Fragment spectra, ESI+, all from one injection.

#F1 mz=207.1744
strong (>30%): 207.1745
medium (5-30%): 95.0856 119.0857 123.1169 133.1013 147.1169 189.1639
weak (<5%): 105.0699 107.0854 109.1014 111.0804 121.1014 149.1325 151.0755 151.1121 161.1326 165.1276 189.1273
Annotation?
Composition C14H23O+; not identified further. Retention time: 1235 s.
Peak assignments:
  95.0856 = C7H11+
  105.0699 = C8H9+
  107.0854 = C8H11+
  109.1014 = C8H13+ (loss of C6H10O)
  111.0804 = C7H11O+ (loss of C7H12)
  119.0857 = C9H11+ (loss of C5H12O)
  121.1014 = C9H13+ (loss of C5H10O)
  123.1169 = C9H15+ (loss of C5H8O)
  133.1013 = C10H13+ (loss of C4H10O)
  147.1169 = C11H15+ (loss of C3H8O)
  149.1325 = C11H17+ (loss of C3H6O)
  151.1121 = C10H15O+ (loss of C4H8)
  161.1326 = C12H17+ (loss of C2H6O)
  165.1276 = C11H17O+ (loss of C3H6)
  189.1639 = C14H21+ (loss of H2O)
  207.1745 = C14H23O+ precursor

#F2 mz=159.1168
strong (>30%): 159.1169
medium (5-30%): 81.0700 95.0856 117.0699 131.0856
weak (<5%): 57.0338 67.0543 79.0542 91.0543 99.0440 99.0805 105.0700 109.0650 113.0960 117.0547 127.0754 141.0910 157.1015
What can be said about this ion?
Composition C12H15+; not identified further. Retention time: 1301 s.
Peak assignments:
  67.0543 = C5H7+ (loss of C7H8)
  79.0542 = C6H7+ (loss of C6H8)
  81.0700 = C6H9+ (loss of C6H6)
  91.0543 = C7H7+ (loss of C5H8)
  95.0856 = C7H11+ (loss of C5H4)
  105.0700 = C8H9+ (loss of C4H6)
  117.0699 = C9H9+ (loss of C3H6)
  131.0856 = C10H11+ (loss of C2H4)
  159.1169 = C12H15+ precursor

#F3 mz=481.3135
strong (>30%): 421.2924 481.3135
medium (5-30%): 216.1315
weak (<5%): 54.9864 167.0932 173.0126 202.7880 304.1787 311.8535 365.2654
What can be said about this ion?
C25H46NaO7+; most likely C25H46O7 as [M+Na]+. No structure assigned. Another ion of the same compound would help confirm this. Retention time: 1531 s.
Peak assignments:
  365.2654 = C20H38NaO4+
  421.2924 = C23H42NaO5+ (loss of C2H4O2)
  481.3135 = C25H46NaO7+ precursor

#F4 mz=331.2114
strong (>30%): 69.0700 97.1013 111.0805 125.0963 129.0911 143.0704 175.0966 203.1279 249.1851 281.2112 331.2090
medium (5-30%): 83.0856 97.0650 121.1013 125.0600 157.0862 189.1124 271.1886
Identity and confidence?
C17H31O6+; most likely C17H30O6 as [M+H]+. No structure assigned. Retention time: 1234 s.
Peak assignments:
  69.0700 = C5H9+
  83.0856 = C6H11+
  97.0650 = C6H9O+
  97.1013 = C7H13+
  111.0805 = C7H11O+
  121.1013 = C9H13+
  125.0600 = C7H9O2+
  125.0963 = C8H13O+
  129.0911 = C7H13O2+
  143.0704 = C7H11O3+
  157.0862 = C8H13O3+
  175.0966 = C8H15O4+
  189.1124 = C9H17O4+
  203.1279 = C10H19O4+
  249.1851 = C16H25O2+ (loss of CH6O4)
  331.2090 = C17H31O6+ precursor

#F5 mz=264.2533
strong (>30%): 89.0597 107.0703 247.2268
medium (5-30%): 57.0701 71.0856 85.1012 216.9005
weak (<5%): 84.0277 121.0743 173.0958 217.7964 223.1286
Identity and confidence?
C14H34NO3+; most likely C14H30O3 as [M+NH4]+. No structure assigned. Retention time: 1271 s.
Candidates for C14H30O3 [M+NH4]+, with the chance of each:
  2-(2-decoxyethoxy)ethanol, CCCCCCCCCCOCCOCCO, p=42%
  2-[2-(8-methylnonoxy)ethoxy]ethanol, CC(C)CCCCCCCOCCOCCO, p=5%
  2-[2-(3-methylnonoxy)ethoxy]ethanol, CCCCCCC(C)CCOCCOCCO, p=4%
  2-[2-(7-methylnonoxy)ethoxy]ethanol, CCC(C)CCCCCCOCCOCCO, p=3%
  other, p=46%
Peak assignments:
  57.0701 = C4H9+
  71.0856 = C5H11+
  85.1012 = C6H13+
  107.0703 = C4H11O3+
  247.2268 = C14H31O3+ (loss of NH3)

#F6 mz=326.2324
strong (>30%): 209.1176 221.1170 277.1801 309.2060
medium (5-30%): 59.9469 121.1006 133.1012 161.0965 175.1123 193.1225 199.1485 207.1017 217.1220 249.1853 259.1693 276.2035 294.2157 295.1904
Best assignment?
C18H32NO4+; most likely C18H28O4 as [M+NH4]+. No structure assigned. Retention time: 1319 s.
Peak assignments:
  121.1006 = C9H13+
  133.1012 = C10H13+
  161.0965 = C11H13O+
  175.1123 = C12H15O+
  193.1225 = C12H17O2+
  199.1485 = C15H19+
  209.1176 = C12H17O3+
  249.1853 = C16H25O2+ (loss of C2H7NO2)
  259.1693 = C17H23O2+ (loss of CH9NO2)
  277.1801 = C17H25O3+ (loss of CH7NO)
  295.1904 = C17H27O4+ (loss of CH5N)
  309.2060 = C18H29O4+ (loss of NH3)

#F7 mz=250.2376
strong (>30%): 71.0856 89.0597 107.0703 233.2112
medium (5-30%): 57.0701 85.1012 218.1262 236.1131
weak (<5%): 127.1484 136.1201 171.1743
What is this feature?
C13H32NO3+; most likely C13H28O3 as [M+NH4]+. No structure assigned. Likely class: Organooxygen compounds. Retention time: 1200 s.
Candidates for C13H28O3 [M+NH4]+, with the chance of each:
  2-(2-nonoxyethoxy)ethanol, CCCCCCCCCOCCOCCO, p=41%
  2-[2-(7-methyloctoxy)ethoxy]ethanol, CC(C)CCCCCCOCCOCCO, p=9%
  2-[2-(6-methyloctoxy)ethoxy]ethanol, CCC(C)CCCCCOCCOCCO, p=4%
  other, p=46%
Peak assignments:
  57.0701 = C4H9+
  71.0856 = C5H11+
  85.1012 = C6H13+
  107.0703 = C4H11O3+
  127.1484 = C9H19+
  171.1743 = C11H23O+ (loss of C2H9NO2)
  233.2112 = C13H29O3+ (loss of NH3)

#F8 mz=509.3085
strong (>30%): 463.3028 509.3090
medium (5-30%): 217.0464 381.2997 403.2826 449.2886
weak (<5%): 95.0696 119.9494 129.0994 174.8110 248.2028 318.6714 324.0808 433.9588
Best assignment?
C26H46NaO8+; most likely C26H46O8 as [M+Na]+. No structure assigned. Retention time: 1535 s.
Peak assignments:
  381.2997 = C23H41O4+
  403.2826 = C23H40NaO4+
  449.2886 = C24H42NaO6+ (loss of C2H4O2)
  463.3028 = C25H44NaO6+ (loss of CH2O2)
  509.3090 = C26H46NaO8+ precursor

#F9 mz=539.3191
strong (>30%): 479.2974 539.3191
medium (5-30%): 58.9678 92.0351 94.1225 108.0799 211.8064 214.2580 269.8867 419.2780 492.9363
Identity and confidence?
C27H48NaO9+; most likely C27H48O9 as [M+Na]+. No structure assigned. Retention time: 1435 s.
Candidates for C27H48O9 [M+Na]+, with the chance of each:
  CCCCCCCCCCC(O)C(O)CCC(OC(C)=O)C1CCC(C(COC(C)=O)OC(C)=O)O1, p=6%
  CCCCCCCCCCCC(CCCC(CC(=O)OC(CO)COC(C)=O)OC(C)=O)OC(C)=O, p=5%
  CCCCCCCCCCCCC(CCC(CC(=O)OC(CO)COC(C)=O)OC(C)=O)OC(C)=O (in silico), p=3%
  CCCCCCCCCCC(CCCCC(CC(=O)OC(CO)COC(C)=O)OC(C)=O)OC(C)=O (in silico), p=3%
  other, p=83%
Peak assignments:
  419.2780 = C23H40NaO5+
  479.2974 = C25H44NaO7+ (loss of C2H4O2)
  539.3191 = C27H48NaO9+ precursor

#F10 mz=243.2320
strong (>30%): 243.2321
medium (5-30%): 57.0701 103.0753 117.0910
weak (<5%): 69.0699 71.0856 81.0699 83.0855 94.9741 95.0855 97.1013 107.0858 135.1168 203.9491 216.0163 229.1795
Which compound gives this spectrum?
C15H31O2+; most likely C15H30O2 as [M+H]+. No structure assigned. Likely class: Fatty Acyls. Retention time: 1625 s.
Candidates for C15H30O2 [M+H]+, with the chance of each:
  Methyl tetradecanoate, CCCCCCCCCCCCCC(=O)OC, p=10%
  other, p=90%
Peak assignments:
  57.0701 = C4H9+
  69.0699 = C5H9+
  71.0856 = C5H11+
  81.0699 = C6H9+
  83.0855 = C6H11+
  95.0855 = C7H11+
  97.1013 = C7H13+
  103.0753 = C5H11O2+
  107.0858 = C8H11+
  117.0910 = C6H13O2+
  243.2321 = C15H31O2+ precursor

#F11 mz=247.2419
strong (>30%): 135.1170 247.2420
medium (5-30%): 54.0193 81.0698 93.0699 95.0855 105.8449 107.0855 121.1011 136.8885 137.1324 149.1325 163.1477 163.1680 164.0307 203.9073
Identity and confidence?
Composition C18H31+; not identified further. Retention time: 1835 s.
Peak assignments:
  81.0698 = C6H9+
  93.0699 = C7H9+
  95.0855 = C7H11+
  107.0855 = C8H11+
  121.1011 = C9H13+
  135.1170 = C10H15+
  137.1324 = C10H17+
  149.1325 = C11H17+ (loss of C7H14)
  163.1477 = C12H19+ (loss of C6H12)
  247.2420 = C18H31+ precursor

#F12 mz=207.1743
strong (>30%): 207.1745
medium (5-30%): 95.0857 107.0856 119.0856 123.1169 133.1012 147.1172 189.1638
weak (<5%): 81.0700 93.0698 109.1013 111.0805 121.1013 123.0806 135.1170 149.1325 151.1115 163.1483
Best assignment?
Composition C14H23O+; not identified further. Retention time: 1323 s.
Peak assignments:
  81.0700 = C6H9+
  93.0698 = C7H9+
  95.0857 = C7H11+
  107.0856 = C8H11+
  109.1013 = C8H13+ (loss of C6H10O)
  111.0805 = C7H11O+ (loss of C7H12)
  119.0856 = C9H11+ (loss of C5H12O)
  121.1013 = C9H13+ (loss of C5H10O)
  123.0806 = C8H11O+ (loss of C6H12)
  123.1169 = C9H15+ (loss of C5H8O)
  133.1012 = C10H13+ (loss of C4H10O)
  135.1170 = C10H15+ (loss of C4H8O)
  147.1172 = C11H15+ (loss of C3H8O)
  149.1325 = C11H17+ (loss of C3H6O)
  151.1115 = C10H15O+ (loss of C4H8)
  163.1483 = C12H19+ (loss of C2H4O)
  189.1638 = C14H21+ (loss of H2O)
  207.1745 = C14H23O+ precursor

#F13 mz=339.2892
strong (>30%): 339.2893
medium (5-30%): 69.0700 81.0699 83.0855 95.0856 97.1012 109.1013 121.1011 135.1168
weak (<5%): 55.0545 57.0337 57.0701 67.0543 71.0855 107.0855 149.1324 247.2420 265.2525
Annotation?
C21H39O3+; most likely C21H40O4 as [M+H-H2O]+. No structure assigned. Likely class: Glycerolipids. Retention time: 1489 s.
Peak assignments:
  55.0545 = C4H7+
  57.0337 = C3H5O+
  57.0701 = C4H9+
  67.0543 = C5H7+
  69.0700 = C5H9+
  71.0855 = C5H11+
  81.0699 = C6H9+
  83.0855 = C6H11+
  95.0856 = C7H11+
  97.1012 = C7H13+
  107.0855 = C8H11+
  109.1013 = C8H13+
  121.1011 = C9H13+
  135.1168 = C10H15+
  149.1324 = C11H17+
  247.2420 = C18H31+ (loss of C3H8O3)
  265.2525 = C18H33O+ (loss of C3H6O2)
  339.2893 = C21H39O3+ precursor

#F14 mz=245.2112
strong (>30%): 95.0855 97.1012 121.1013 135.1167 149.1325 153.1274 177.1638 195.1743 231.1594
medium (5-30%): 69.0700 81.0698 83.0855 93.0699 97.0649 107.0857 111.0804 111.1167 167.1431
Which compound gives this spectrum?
C14H29O3+; most likely C14H28O3 as [M+H]+. No structure assigned. Retention time: 1346 s.
Peak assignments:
  69.0700 = C5H9+
  81.0698 = C6H9+
  83.0855 = C6H11+
  93.0699 = C7H9+
  95.0855 = C7H11+
  97.0649 = C6H9O+
  97.1012 = C7H13+
  107.0857 = C8H11+
  111.0804 = C7H11O+
  111.1167 = C8H15+
  121.1013 = C9H13+
  149.1325 = C11H17+ (loss of C3H12O3)
  167.1431 = C11H19O+ (loss of C3H10O2)
  177.1638 = C13H21+ (loss of CH8O3)
  195.1743 = C13H23O+ (loss of CH6O2)

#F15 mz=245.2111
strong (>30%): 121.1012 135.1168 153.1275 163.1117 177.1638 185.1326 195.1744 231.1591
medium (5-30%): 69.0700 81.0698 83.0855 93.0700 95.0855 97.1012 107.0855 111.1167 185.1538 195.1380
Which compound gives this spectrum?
C14H29O3+; most likely C14H28O3 as [M+H]+. No structure assigned. Retention time: 1222 s.
Peak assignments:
  69.0700 = C5H9+
  81.0698 = C6H9+
  83.0855 = C6H11+
  93.0700 = C7H9+
  95.0855 = C7H11+
  97.1012 = C7H13+
  107.0855 = C8H11+
  111.1167 = C8H15+
  121.1012 = C9H13+
  177.1638 = C13H21+ (loss of CH8O3)
  185.1538 = C11H21O2+ (loss of C3H8O)
  195.1744 = C13H23O+ (loss of CH6O2)

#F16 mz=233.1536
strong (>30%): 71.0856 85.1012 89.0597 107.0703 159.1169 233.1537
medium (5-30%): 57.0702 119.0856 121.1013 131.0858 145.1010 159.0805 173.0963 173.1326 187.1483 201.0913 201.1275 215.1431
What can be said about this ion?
Composition C15H21O2+; not identified further. Retention time: 1201 s.
Peak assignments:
  57.0702 = C4H9+
  71.0856 = C5H11+
  85.1012 = C6H13+
  119.0856 = C9H11+
  121.1013 = C9H13+
  131.0858 = C10H11+
  145.1010 = C11H13+ (loss of C4H8O2)
  159.0805 = C11H11O+ (loss of C4H10O)
  159.1169 = C12H15+ (loss of C3H6O2)
  173.0963 = C12H13O+ (loss of C3H8O)
  173.1326 = C13H17+ (loss of C2H4O2)
  187.1483 = C14H19+ (loss of CH2O2)
  201.1275 = C14H17O+ (loss of CH4O)
  215.1431 = C15H19O+ (loss of H2O)
  233.1537 = C15H21O2+ precursor

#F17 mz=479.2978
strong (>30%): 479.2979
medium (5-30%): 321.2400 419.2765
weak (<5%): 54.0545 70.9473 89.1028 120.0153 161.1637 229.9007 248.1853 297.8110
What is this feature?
C25H44NaO7+; most likely C25H44O7 as [M+Na]+. No structure assigned. Retention time: 1481 s.
Peak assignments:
  321.2400 = C18H34NaO3+
  419.2765 = C23H40NaO5+ (loss of C2H4O2)
  479.2979 = C25H44NaO7+ precursor

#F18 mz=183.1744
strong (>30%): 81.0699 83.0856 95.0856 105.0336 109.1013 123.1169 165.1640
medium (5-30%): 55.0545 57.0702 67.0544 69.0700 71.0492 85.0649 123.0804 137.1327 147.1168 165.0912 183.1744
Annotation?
C12H23O+; most likely C12H22O as [M+H]+. No structure assigned. Retention time: 1248 s.
Peak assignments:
  55.0545 = C4H7+
  57.0702 = C4H9+
  67.0544 = C5H7+
  69.0700 = C5H9+
  71.0492 = C4H7O+
  81.0699 = C6H9+
  83.0856 = C6H11+
  85.0649 = C5H9O+ (loss of C7H14)
  95.0856 = C7H11+ (loss of C5H12O)
  109.1013 = C8H13+ (loss of C4H10O)
  123.1169 = C9H15+ (loss of C3H8O)
  137.1327 = C10H17+ (loss of C2H6O)
  165.1640 = C12H21+ (loss of H2O)
  183.1744 = C12H23O+ precursor

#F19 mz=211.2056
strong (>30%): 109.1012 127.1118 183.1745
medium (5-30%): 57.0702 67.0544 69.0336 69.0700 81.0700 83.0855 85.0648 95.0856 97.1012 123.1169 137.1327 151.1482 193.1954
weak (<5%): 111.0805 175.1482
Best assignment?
Composition C14H27O+; not identified further. Retention time: 1316 s.
Peak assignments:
  57.0702 = C4H9+
  67.0544 = C5H7+
  69.0336 = C4H5O+
  69.0700 = C5H9+
  81.0700 = C6H9+
  83.0855 = C6H11+
  85.0648 = C5H9O+
  95.0856 = C7H11+
  97.1012 = C7H13+
  109.1012 = C8H13+
  111.0805 = C7H11O+
  123.1169 = C9H15+ (loss of C5H12O)
  127.1118 = C8H15O+ (loss of C6H12)
  137.1327 = C10H17+ (loss of C4H10O)
  151.1482 = C11H19+ (loss of C3H8O)
  183.1745 = C12H23O+ (loss of C2H4)
  193.1954 = C14H25+ (loss of H2O)

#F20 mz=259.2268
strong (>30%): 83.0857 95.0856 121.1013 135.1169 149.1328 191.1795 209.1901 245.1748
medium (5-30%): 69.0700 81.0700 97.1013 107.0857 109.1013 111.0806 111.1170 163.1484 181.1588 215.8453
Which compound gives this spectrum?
C15H31O3+; most likely C15H30O3 as [M+H]+. No structure assigned. Likely class: Fatty Acyls. Retention time: 1406 s.
Peak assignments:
  69.0700 = C5H9+
  81.0700 = C6H9+
  83.0857 = C6H11+
  95.0856 = C7H11+
  97.1013 = C7H13+
  107.0857 = C8H11+
  109.1013 = C8H13+
  111.0806 = C7H11O+
  111.1170 = C8H15+
  121.1013 = C9H13+
  135.1169 = C10H15+
  163.1484 = C12H19+ (loss of C3H12O3)
  181.1588 = C12H21O+ (loss of C3H10O2)
  191.1795 = C14H23+ (loss of CH8O3)
  209.1901 = C14H25O+ (loss of CH6O2)

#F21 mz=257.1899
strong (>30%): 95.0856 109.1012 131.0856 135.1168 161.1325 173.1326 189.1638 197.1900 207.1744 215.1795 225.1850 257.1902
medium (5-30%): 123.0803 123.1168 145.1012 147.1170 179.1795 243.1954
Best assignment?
Composition C18H25O+; not identified further. Retention time: 1350 s.
Peak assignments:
  95.0856 = C7H11+
  109.1012 = C8H13+
  123.0803 = C8H11O+
  123.1168 = C9H15+
  131.0856 = C10H11+
  135.1168 = C10H15+
  145.1012 = C11H13+
  147.1170 = C11H15+
  161.1325 = C12H17+ (loss of C6H8O)
  173.1326 = C13H17+ (loss of C5H8O)
  189.1638 = C14H21+ (loss of C4H4O)
  207.1744 = C14H23O+ (loss of C4H2)
  215.1795 = C16H23+ (loss of C2H2O)
  257.1902 = C18H25O+ precursor

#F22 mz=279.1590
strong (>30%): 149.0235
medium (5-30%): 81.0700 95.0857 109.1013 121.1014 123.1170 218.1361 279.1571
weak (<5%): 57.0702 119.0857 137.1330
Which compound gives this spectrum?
Formula C16H22O4, ion [M+H]+. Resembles Dibutyl phthalate (CCCCOC(=O)c1ccccc1C(=O)OCCCC) but not peak for peak; possibly an isomer. Compound class: Benzene and substituted derivatives. Retention time: 1364 s.
Peak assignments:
  81.0700 = C6H9+
  95.0857 = C7H11+
  109.1013 = C8H13+
  119.0857 = C9H11+
  121.1014 = C9H13+
  123.1170 = C9H15+
  137.1330 = C10H17+
  149.0235 = C8H5O3+
  279.1571 = C16H23O4+ precursor

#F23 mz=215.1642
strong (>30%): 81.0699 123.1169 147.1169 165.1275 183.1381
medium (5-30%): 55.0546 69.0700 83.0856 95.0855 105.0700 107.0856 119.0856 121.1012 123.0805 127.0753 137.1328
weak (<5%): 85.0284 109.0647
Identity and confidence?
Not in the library, but it fragments like FA 12:2;O2 offset by -13.9793 = +H2 -O. That gives C12H22O3 ([M+H]+). Most simply a carbonyl reduced to CH2, position undetermined. The formula is firmer than the structure. Retention time: 1224 s.
Peak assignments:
  55.0546 = C4H7+
  69.0700 = C5H9+
  81.0699 = C6H9+
  83.0856 = C6H11+
  95.0855 = C7H11+
  105.0700 = C8H9+
  107.0856 = C8H11+
  109.0647 = C7H9O+
  119.0856 = C9H11+ (loss of C3H12O3)
  121.1012 = C9H13+ (loss of C3H10O3)
  123.1169 = C9H15+ (loss of C3H8O3)
  127.0753 = C7H11O2+ (loss of C5H12O)
  137.1328 = C10H17+ (loss of C2H6O3)
  147.1169 = C11H15+ (loss of CH8O3)
  165.1275 = C11H17O+ (loss of CH6O2)
  183.1381 = C11H19O2+ (loss of CH4O)

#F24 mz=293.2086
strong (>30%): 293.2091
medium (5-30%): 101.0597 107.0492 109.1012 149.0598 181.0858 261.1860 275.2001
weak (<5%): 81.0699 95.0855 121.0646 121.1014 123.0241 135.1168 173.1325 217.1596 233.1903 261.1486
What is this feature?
C16H30NaO3+; most likely C16H30O3 as [M+Na]+. No structure assigned. Likely class: Fatty Acyls. Another ion of the same compound would help confirm this. Retention time: 1353 s.
Peak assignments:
  81.0699 = C6H9+
  95.0855 = C7H11+
  101.0597 = C5H9O2+
  107.0492 = C7H7O+
  109.1012 = C8H13+
  121.0646 = C8H9O+
  121.1014 = C9H13+
  135.1168 = C10H15+
  173.1325 = C13H17+
  233.1903 = C16H25O+ (loss of H5NaO2)
  293.2091 = C16H30NaO3+ precursor

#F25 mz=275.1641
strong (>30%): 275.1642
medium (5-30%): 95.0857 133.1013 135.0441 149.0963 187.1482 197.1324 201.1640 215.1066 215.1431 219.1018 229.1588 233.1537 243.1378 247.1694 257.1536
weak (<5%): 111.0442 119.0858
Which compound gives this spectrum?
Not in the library, but it fragments like Terrecyclic Acid (C=C1C(=O)CC2C3CCC(C(=O)O)C12CC3(C)C) offset by +26.0157 = +C2H2. Likely C17H22O3, observed as [M+H]+. The formula is firmer than the structure. Retention time: 1205 s.
Peak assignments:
  95.0857 = C7H11+
  119.0858 = C9H11+
  133.1013 = C10H13+
  149.0963 = C10H13O+
  187.1482 = C14H19+ (loss of C3H4O3)
  197.1324 = C15H17+ (loss of C2H6O3)
  201.1640 = C15H21+ (loss of C2H2O3)
  215.1431 = C15H19O+ (loss of C2H4O2)
  219.1018 = C13H15O3+ (loss of C4H8)
  229.1588 = C16H21O+ (loss of CH2O2)
  233.1537 = C15H21O2+ (loss of C2H2O)
  247.1694 = C16H23O2+ (loss of CO)
  257.1536 = C17H21O2+ (loss of H2O)
  275.1642 = C17H23O3+ precursor

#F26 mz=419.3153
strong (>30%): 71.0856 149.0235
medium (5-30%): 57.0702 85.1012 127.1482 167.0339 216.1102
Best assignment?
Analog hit: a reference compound | CC(CC(=O)OCC=CCO)C1CCC2C3CCC4CC(O)CCC4(C)C3CCC12C | [M+H]+ | delta -14.0157 | -CH2. So [M+H]+ of C26H42O4. Suggests one CH2 fewer (demethylated form or lower homolog). The link is tentative. Retention time: 1876 s.
Peak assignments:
  57.0702 = C4H9+
  71.0856 = C5H11+
  85.1012 = C6H13+
  127.1482 = C9H19+
  149.0235 = C8H5O3+
  167.0339 = C8H7O4+

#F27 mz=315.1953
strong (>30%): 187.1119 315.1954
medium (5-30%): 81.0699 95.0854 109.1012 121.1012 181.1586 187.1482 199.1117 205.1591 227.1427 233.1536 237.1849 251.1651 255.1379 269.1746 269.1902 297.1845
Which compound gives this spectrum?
Composition C20H27O3+; not identified further. Retention time: 1229 s.
Peak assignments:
  81.0699 = C6H9+
  95.0854 = C7H11+
  109.1012 = C8H13+
  121.1012 = C9H13+
  181.1586 = C12H21O+
  187.1119 = C13H15O+
  187.1482 = C14H19+
  199.1117 = C14H15O+
  205.1591 = C14H21O+
  227.1427 = C16H19O+ (loss of C4H8O2)
  233.1536 = C15H21O2+ (loss of C5H6O)
  251.1651 = C15H23O3+ (loss of C5H4)
  255.1379 = C17H19O2+ (loss of C3H8O)
  269.1902 = C19H25O+ (loss of CH2O2)
  297.1845 = C20H25O2+ (loss of H2O)
  315.1954 = C20H27O3+ precursor

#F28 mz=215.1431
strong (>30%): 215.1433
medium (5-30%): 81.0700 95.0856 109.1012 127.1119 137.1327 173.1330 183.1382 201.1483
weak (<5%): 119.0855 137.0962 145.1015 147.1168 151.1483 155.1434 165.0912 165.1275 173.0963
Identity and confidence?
Composition C15H19O+; not identified further. Retention time: 1289 s.
Peak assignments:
  81.0700 = C6H9+
  95.0856 = C7H11+
  109.1012 = C8H13+
  119.0855 = C9H11+ (loss of C6H8O)
  127.1119 = C8H15O+ (loss of C7H4)
  137.0962 = C9H13O+ (loss of C6H6)
  145.1015 = C11H13+ (loss of C4H6O)
  147.1168 = C11H15+ (loss of C4H4O)
  165.1275 = C11H17O+ (loss of C4H2)
  173.0963 = C12H13O+ (loss of C3H6)
  173.1330 = C13H17+ (loss of C2H2O)
  215.1433 = C15H19O+ precursor

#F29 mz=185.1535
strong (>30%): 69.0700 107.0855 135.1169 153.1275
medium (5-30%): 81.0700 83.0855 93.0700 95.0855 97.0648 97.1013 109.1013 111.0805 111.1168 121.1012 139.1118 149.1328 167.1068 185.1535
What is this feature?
Level 3: related to the [M+H-H2O]+ ion of 10-Hydroxydecanoic acid, O=C(O)CCCCCCCCCO, with +CH2 (+14.0157 Da). That gives C11H21O2+. Likely change: one more CH2 (methylated form or homolog). The link is tentative. Retention time: 1240 s.
Peak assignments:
  69.0700 = C5H9+
  81.0700 = C6H9+
  83.0855 = C6H11+
  93.0700 = C7H9+ (loss of C4H12O2)
  95.0855 = C7H11+ (loss of C4H10O2)
  97.0648 = C6H9O+ (loss of C5H12O)
  97.1013 = C7H13+ (loss of C4H8O2)
  107.0855 = C8H11+ (loss of C3H10O2)
  109.1013 = C8H13+ (loss of C3H8O2)
  111.0805 = C7H11O+ (loss of C4H10O)
  111.1168 = C8H15+ (loss of C3H6O2)
  121.1012 = C9H13+ (loss of C2H8O2)
  135.1169 = C10H15+ (loss of CH6O2)
  149.1328 = C11H17+ (loss of 2 H2O)
  153.1275 = C10H17O+ (loss of CH4O)
  185.1535 = C11H21O2+ precursor

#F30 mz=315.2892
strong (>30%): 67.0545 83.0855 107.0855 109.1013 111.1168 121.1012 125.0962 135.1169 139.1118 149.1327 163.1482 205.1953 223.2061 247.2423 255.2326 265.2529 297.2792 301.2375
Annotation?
C19H39O3+; most likely C19H38O3 as [M+H]+. No structure assigned. Likely class: Fatty Acyls. Retention time: 1495 s.
Peak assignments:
  67.0545 = C5H7+
  83.0855 = C6H11+
  107.0855 = C8H11+
  109.1013 = C8H13+
  111.1168 = C8H15+
  121.1012 = C9H13+
  125.0962 = C8H13O+
  135.1169 = C10H15+
  139.1118 = C9H15O+
  149.1327 = C11H17+
  163.1482 = C12H19+
  247.2423 = C18H31+ (loss of CH8O3)
  255.2326 = C16H31O2+ (loss of C3H8O)
  265.2529 = C18H33O+ (loss of CH6O2)
  297.2792 = C19H37O2+ (loss of H2O)

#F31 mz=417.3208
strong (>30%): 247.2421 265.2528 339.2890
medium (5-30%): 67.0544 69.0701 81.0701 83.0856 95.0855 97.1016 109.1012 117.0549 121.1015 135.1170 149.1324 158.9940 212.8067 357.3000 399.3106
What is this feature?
C23H45O6+; most likely C23H44O6 as [M+H]+. No structure assigned. Retention time: 1428 s.
Peak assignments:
  67.0544 = C5H7+
  69.0701 = C5H9+
  81.0701 = C6H9+
  83.0856 = C6H11+
  95.0855 = C7H11+
  97.1016 = C7H13+
  109.1012 = C8H13+
  117.0549 = C5H9O3+
  121.1015 = C9H13+
  135.1170 = C10H15+
  149.1324 = C11H17+
  265.2528 = C18H33O+
  339.2890 = C21H39O3+ (loss of C2H6O3)
  357.3000 = C21H41O4+ (loss of C2H4O2)
  399.3106 = C23H43O5+ (loss of H2O)

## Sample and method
Source given for the study: environmental samples
Preparation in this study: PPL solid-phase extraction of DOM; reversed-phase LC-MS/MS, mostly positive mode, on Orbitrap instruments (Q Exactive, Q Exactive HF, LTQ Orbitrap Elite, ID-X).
Method: laboratory 24
Extract: PPL solid-phase extraction
Material: algae extract 15% in marine DOM
Dataset: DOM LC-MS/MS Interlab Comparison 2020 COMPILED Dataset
